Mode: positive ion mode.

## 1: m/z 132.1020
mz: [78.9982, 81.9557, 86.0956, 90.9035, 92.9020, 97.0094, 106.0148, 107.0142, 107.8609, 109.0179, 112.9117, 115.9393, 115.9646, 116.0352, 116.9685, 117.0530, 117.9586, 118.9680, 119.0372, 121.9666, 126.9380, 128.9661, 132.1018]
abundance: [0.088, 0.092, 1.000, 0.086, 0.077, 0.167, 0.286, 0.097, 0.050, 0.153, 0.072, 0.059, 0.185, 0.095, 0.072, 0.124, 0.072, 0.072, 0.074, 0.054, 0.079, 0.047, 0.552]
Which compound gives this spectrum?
Likely formula C6H13NO2 ([M+H]+, ion C6H14NO2+). Class: Carboxylic acids and derivatives. tR 493 s.
Structure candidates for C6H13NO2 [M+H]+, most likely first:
- Leucine, CC(C)CC(N)C(=O)O: 8%
- Isoleucine, CCC(C)C(N)C(=O)O: 4%
- none of these: 88%
Peak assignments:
- 132.1018 = C6H14NO2+ precursor
- 86.0956 = C5H12N+ loss of CH2O2

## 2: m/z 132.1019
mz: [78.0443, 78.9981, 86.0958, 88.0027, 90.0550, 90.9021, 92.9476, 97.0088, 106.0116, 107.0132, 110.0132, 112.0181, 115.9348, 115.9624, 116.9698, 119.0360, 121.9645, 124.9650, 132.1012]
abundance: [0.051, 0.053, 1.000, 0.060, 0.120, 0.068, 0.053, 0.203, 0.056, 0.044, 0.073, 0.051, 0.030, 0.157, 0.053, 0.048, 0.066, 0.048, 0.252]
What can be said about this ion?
Likely formula C6H13NO2 ([M+H]+, ion C6H14NO2+). Class: Carboxylic acids and derivatives. tR 507 s.
Structure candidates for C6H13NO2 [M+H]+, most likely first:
- Leucine, CC(C)CC(N)C(=O)O: 50%
- Isoleucine, CCC(C)C(N)C(=O)O: 7%
- none of these: 43%
Peak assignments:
- 132.1012 = C6H14NO2+ precursor
- 90.0550 = C3H8NO2+ loss of C3H6
- 86.0958 = C5H12N+ loss of CH2O2

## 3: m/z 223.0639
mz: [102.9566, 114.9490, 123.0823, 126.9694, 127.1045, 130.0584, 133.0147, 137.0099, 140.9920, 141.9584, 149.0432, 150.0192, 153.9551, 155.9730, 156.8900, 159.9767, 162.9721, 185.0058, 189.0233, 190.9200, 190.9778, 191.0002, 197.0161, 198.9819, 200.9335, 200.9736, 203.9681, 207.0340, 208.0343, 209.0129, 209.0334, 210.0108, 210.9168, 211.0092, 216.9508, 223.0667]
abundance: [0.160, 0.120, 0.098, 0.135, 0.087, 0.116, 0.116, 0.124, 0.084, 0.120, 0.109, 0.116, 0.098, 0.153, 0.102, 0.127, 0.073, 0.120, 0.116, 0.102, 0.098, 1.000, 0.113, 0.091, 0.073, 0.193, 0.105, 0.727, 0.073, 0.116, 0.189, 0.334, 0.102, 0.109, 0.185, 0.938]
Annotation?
No annotation. tR 509 s.

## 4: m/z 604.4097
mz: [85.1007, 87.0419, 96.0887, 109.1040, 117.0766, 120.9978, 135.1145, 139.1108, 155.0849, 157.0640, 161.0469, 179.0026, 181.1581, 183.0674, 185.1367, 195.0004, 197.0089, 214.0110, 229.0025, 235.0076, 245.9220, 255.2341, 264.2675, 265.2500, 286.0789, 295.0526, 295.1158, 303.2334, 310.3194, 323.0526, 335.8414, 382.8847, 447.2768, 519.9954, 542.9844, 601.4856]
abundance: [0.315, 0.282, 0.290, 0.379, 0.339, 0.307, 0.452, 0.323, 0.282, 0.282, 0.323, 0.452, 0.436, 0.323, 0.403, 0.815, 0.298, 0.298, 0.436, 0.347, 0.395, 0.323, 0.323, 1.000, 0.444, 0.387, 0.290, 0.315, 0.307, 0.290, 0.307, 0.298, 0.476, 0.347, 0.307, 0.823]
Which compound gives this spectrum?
Unassigned. tR 574 s.

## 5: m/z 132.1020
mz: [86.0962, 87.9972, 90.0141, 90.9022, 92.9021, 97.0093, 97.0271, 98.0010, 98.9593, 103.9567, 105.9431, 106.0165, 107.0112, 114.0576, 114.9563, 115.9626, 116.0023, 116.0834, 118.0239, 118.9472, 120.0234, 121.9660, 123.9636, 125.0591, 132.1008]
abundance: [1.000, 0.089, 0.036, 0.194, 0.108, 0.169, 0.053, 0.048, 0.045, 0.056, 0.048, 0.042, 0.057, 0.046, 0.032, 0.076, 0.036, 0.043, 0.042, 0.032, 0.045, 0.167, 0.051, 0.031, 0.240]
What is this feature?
Likely formula C6H13NO2 ([M+H]+, ion C6H14NO2+). Class: Carboxylic acids and derivatives. tR 593 s.
Structure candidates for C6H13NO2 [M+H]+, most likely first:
- Leucine, CC(C)CC(N)C(=O)O: 6%
- Isoleucine, CCC(C)C(N)C(=O)O: 4%
- none of these: 90%
Peak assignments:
- 132.1008 = C6H14NO2+ precursor
- 86.0962 = C5H12N+ loss of CH2O2

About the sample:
Mass spectrometer: maXis
Run type: blank
Project: CMI - UVA Fecal Metabolomics 10.11.2018
